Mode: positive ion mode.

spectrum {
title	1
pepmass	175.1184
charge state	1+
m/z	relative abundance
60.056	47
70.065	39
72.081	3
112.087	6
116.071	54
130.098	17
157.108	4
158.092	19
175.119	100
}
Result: Arginine, C6H14N4O2, [M+H]+, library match (level 2). SMILES N=C(N)NCCCC(N)C(=O)O. (Carboxylic acids and derivatives). It comes off at 0.6 min.
Peak formulas, by exact mass: 175.119 = C6H15N4O2+ precursor; 158.092 = C6H12N3O2+ (loss of NH3); 157.108 = C6H13N4O+ (loss of H2O); 130.098 = C5H12N3O+ (loss of CH3NO); 116.071 = C5H10NO2+ (loss of CH5N3); 112.087 = C5H10N3+ (loss of CH5NO2); 72.081 = C4H10N+; 70.065 = C4H8N+

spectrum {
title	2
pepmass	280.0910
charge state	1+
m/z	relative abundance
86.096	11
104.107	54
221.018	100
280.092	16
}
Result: [M+Na]+ of C8H20NO6P: Glycero-3-phosphocholine, C[N+](C)(C)CCOP(=O)([O-])OCC(O)CO. It comes off at 0.6 min.
Peak formulas, by exact mass: 280.092 = C8H20NNaO6P+ precursor; 221.018 = C5H11NaO6P+ (loss of C3H9N); 104.107 = C5H14NO+ choline; 86.096 = C5H12N+
Ranked candidates for C8H20NO6P [M+Na]+: Glycero-3-phosphocholine, C[N+](C)(C)CCOP(=O)([O-])OCC(O)CO 98%; something else 2%

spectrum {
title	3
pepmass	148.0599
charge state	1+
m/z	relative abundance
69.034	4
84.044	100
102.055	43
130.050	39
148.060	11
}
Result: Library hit: glutamic acid; C5H9NO4; [M+H]+; NC(CCC(=O)O)C(=O)O. Regioisomers cannot be ruled out by MS2. Class: Organic acids and derivatives / Carboxylic acids and derivatives. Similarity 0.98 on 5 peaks. It comes off at 0.7 min.
Peak formulas, by exact mass: 148.060 = C5H10NO4+ precursor; 130.050 = C5H8NO3+ (loss of H2O); 102.055 = C4H8NO2+ (loss of CH2O2); 84.044 = C4H6NO+ (loss of CH2O2 + H2O)

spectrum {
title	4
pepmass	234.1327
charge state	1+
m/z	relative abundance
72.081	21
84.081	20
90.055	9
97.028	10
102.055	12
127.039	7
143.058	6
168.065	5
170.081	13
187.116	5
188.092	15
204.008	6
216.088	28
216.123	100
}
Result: The ion is C10H20NO5+. It comes off at 0.7 min.
Peak formulas, by exact mass: 216.123 = C10H18NO4+ (loss of H2O); 188.092 = C8H14NO4+ (loss of C2H6O); 170.081 = C8H12NO3+ (loss of C2H8O2); 168.065 = C8H10NO3+ (loss of C2H10O2); 127.039 = C6H7O3+; 102.055 = C4H8NO2+; 97.028 = C5H5O2+; 90.055 = C3H8NO2+; 84.081 = C5H10N+; 72.081 = C4H10N+

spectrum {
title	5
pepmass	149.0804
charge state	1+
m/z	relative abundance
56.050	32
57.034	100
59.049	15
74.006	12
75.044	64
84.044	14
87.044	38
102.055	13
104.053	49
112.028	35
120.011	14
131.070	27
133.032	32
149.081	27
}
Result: The ion is C6H13O4+. It comes off at 0.8 min.
Peak formulas, by exact mass: 149.081 = C6H13O4+ precursor; 131.070 = C6H11O3+ (loss of H2O); 87.044 = C4H7O2+ (loss of C2H6O2); 75.044 = C3H7O2+ (loss of C3H6O2); 59.049 = C3H7O+ (loss of C3H6O3); 57.034 = C3H5O+ (loss of C3H8O3)

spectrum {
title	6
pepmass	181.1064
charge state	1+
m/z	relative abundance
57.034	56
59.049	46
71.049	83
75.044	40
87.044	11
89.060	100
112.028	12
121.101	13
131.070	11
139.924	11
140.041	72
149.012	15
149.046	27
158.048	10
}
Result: Ion C7H17O5+, likely [M+H]+ of C7H16O5; structure open. It comes off at 0.8 min.
Peak formulas, by exact mass: 131.070 = C6H11O3+ (loss of CH6O2); 89.060 = C4H9O2+ (loss of C3H8O3); 87.044 = C4H7O2+ (loss of C3H10O3); 75.044 = C3H7O2+; 71.049 = C4H7O+; 59.049 = C3H7O+; 57.034 = C3H5O+

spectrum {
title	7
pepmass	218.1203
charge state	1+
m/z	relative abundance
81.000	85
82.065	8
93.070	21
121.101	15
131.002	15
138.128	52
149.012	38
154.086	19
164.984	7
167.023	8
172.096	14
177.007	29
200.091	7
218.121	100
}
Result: Ion C10H20NO2S+, likely [M+H]+ of C10H19NO2S; structure open. Likely class: Sulfonyls. It comes off at 0.8 min.
Peak formulas, by exact mass: 218.121 = C10H20NO2S+ precursor; 154.086 = C8H12NO2+ (loss of C2H8S); 138.128 = C9H16N+ (loss of CH4O2S); 121.101 = C9H13+ (loss of CH7NO2S); 93.070 = C7H9+; 82.065 = C5H8N+; 81.000 = CH5O2S+
Ranked candidates for C10H19NO2S [M+H]+: 9-methylsulfonylnonanenitrile, CS(=O)(=O)CCCCCCCCC#N 46%; something else 54%

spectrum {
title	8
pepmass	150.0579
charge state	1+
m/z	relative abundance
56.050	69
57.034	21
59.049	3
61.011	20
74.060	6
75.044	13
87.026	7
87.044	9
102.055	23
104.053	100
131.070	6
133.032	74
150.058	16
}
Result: C5H11NO2S, seen as [M+H]+. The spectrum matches Methionine, OC(=O)C(N)CCSC (MSI level 2). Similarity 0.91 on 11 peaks. It comes off at 0.9 min.
Peak formulas, by exact mass: 150.058 = C5H12NO2S+ precursor; 133.032 = C5H9O2S+ (loss of NH3); 104.053 = C4H10NS+ (loss of CH2O2); 102.055 = C4H8NO2+ (loss of CH4S); 87.026 = C4H7S+ (loss of CH5NO2); 74.060 = C3H8NO+ (loss of C2H4OS); 61.011 = C2H5S+ (loss of C3H7NO2); 56.050 = C3H6N+ (loss of C2H6O2S)

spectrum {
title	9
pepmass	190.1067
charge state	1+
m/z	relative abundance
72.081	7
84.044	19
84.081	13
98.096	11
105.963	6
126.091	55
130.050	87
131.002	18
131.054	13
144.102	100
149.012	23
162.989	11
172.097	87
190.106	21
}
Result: The ion is C8H16NO4+. Likely class: Carboxylic acids and derivatives. It comes off at 1.0 min.
Peak formulas, by exact mass: 190.106 = C8H16NO4+ precursor; 172.097 = C8H14NO3+ (loss of H2O); 144.102 = C7H14NO2+ (loss of CH2O2); 130.050 = C5H8NO3+ (loss of C3H8O); 126.091 = C7H12NO+ (loss of CH2O2 + H2O); 98.096 = C6H12N+ (loss of C2H4O4); 84.081 = C5H10N+; 84.044 = C4H6NO+; 72.081 = C4H10N+

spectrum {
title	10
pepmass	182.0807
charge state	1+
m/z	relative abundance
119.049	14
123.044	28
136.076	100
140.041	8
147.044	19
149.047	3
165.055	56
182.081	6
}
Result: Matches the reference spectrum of Tyrosine. Formula C9H11NO3, ion [M+H]+, structure NC(Cc1ccc(O)cc1)C(=O)O. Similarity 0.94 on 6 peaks. It comes off at 1.0 min.
Peak formulas, by exact mass: 182.081 = C9H12NO3+ precursor; 165.055 = C9H9O3+ (loss of NH3); 147.044 = C9H7O2+ (loss of H2O + NH3); 136.076 = C8H10NO+ (loss of CH2O2); 123.044 = C7H7O2+ (loss of C2H5NO); 119.049 = C8H7O+ (loss of CH5NO2)

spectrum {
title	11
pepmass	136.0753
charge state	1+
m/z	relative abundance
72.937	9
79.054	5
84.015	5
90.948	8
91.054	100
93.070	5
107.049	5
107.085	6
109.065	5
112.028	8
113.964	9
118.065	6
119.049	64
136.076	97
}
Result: The ion is C8H10NO+. Possibly formed in the source. It comes off at 1.0 min.
Peak formulas, by exact mass: 136.076 = C8H10NO+ precursor; 119.049 = C8H7O+ (loss of NH3); 118.065 = C8H8N+ (loss of H2O); 109.065 = C7H9O+ (loss of HCN); 107.049 = C7H7O+ (loss of CH3N); 93.070 = C7H9+ (loss of HNCO); 91.054 = C7H7+ (loss of CH3NO); 79.054 = C6H7+ (loss of C2H3NO)

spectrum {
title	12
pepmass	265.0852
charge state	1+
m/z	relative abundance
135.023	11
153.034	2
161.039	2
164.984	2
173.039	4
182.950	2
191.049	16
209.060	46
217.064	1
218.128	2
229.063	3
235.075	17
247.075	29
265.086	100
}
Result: The ion is best explained as C17H13O3+. It comes off at 1.1 min.
Peak formulas, by exact mass: 265.086 = C17H13O3+ precursor; 247.075 = C17H11O2+ (loss of H2O); 235.075 = C16H11O2+ (loss of CH2O); 209.060 = C14H9O2+ (loss of C3H4O)

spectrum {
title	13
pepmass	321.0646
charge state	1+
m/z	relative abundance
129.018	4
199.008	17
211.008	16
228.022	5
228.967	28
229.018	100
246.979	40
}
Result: No confident match or formula. It comes off at 1.1 min.

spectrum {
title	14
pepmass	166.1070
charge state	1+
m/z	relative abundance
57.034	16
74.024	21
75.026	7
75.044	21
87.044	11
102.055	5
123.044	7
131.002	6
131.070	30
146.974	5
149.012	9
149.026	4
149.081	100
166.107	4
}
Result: The ion is C6H16NO4+. It comes off at 1.2 min.
Peak formulas, by exact mass: 166.107 = C6H16NO4+ precursor; 149.081 = C6H13O4+ (loss of NH3); 131.070 = C6H11O3+ (loss of H2O + NH3); 87.044 = C4H7O2+ (loss of C2H9NO2); 75.044 = C3H7O2+ (loss of C3H9NO2); 57.034 = C3H5O+

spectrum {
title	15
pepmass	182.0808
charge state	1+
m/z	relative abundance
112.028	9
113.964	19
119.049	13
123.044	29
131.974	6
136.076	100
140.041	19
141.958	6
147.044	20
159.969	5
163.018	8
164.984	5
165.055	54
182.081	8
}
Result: Tentative: Tyrosine (C9H11NO3, [M+H]+), c1cc(CC(N)C(=O)O)ccc1O, or a close isomer. (Organic acids and derivatives / Carboxylic acids and derivatives). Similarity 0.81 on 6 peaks. It comes off at 1.4 min.
Peak formulas, by exact mass: 182.081 = C9H12NO3+ precursor; 165.055 = C9H9O3+ (loss of NH3); 147.044 = C9H7O2+ (loss of H2O + NH3); 136.076 = C8H10NO+ (loss of CH2O2); 123.044 = C7H7O2+ (loss of C2H5NO); 119.049 = C8H7O+ (loss of CH5NO2)

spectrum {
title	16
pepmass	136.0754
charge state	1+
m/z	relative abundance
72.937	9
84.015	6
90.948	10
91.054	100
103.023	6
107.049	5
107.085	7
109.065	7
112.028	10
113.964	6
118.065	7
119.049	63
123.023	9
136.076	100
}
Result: The ion is C8H10NO+. It comes off at 1.4 min.
Peak formulas, by exact mass: 136.076 = C8H10NO+ precursor; 119.049 = C8H7O+ (loss of NH3); 118.065 = C8H8N+ (loss of H2O); 109.065 = C7H9O+ (loss of HCN); 107.049 = C7H7O+ (loss of CH3N); 91.054 = C7H7+ (loss of CH3NO)

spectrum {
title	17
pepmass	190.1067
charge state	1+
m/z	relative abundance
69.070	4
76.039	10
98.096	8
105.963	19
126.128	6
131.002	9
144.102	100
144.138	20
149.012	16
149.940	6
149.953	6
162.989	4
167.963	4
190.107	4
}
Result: The ion is C8H16NO4+. Likely class: Carboxylic acids and derivatives. It comes off at 1.6 min.
Peak formulas, by exact mass: 190.107 = C8H16NO4+ precursor; 144.102 = C7H14NO2+ (loss of CH2O2); 98.096 = C6H12N+ (loss of C2H4O4); 76.039 = C2H6NO2+; 69.070 = C5H9+

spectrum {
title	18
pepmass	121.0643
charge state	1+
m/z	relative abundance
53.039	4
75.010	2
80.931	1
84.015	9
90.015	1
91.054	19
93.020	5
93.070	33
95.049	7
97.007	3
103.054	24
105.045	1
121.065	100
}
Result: The ion is C8H9O+. It comes off at 1.7 min.
Peak formulas, by exact mass: 121.065 = C8H9O+ precursor; 103.054 = C8H7+ (loss of H2O); 95.049 = C6H7O+ (loss of C2H2); 93.070 = C7H9+ (loss of CO); 91.054 = C7H7+ (loss of CH2O); 53.039 = C4H5+ (loss of C4H4O)

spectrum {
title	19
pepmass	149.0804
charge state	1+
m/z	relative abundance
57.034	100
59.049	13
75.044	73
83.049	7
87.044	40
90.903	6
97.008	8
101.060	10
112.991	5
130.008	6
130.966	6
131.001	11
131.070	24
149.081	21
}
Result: The ion is C6H13O4+. It comes off at 1.8 min.
Peak formulas, by exact mass: 149.081 = C6H13O4+ precursor; 131.070 = C6H11O3+ (loss of H2O); 101.060 = C5H9O2+ (loss of CH4O2); 87.044 = C4H7O2+ (loss of C2H6O2); 83.049 = C5H7O+ (loss of CH6O3); 75.044 = C3H7O2+ (loss of C3H6O2); 59.049 = C3H7O+ (loss of C3H6O3); 57.034 = C3H5O+ (loss of C3H8O3)

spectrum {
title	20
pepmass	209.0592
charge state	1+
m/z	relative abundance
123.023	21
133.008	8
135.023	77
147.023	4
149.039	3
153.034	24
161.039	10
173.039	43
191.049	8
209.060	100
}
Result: The ion is best explained as C14H9O2+. It comes off at 1.9 min.

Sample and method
Organism or sample type: Varecia variegata
MS platform: Q Exactive
Sample: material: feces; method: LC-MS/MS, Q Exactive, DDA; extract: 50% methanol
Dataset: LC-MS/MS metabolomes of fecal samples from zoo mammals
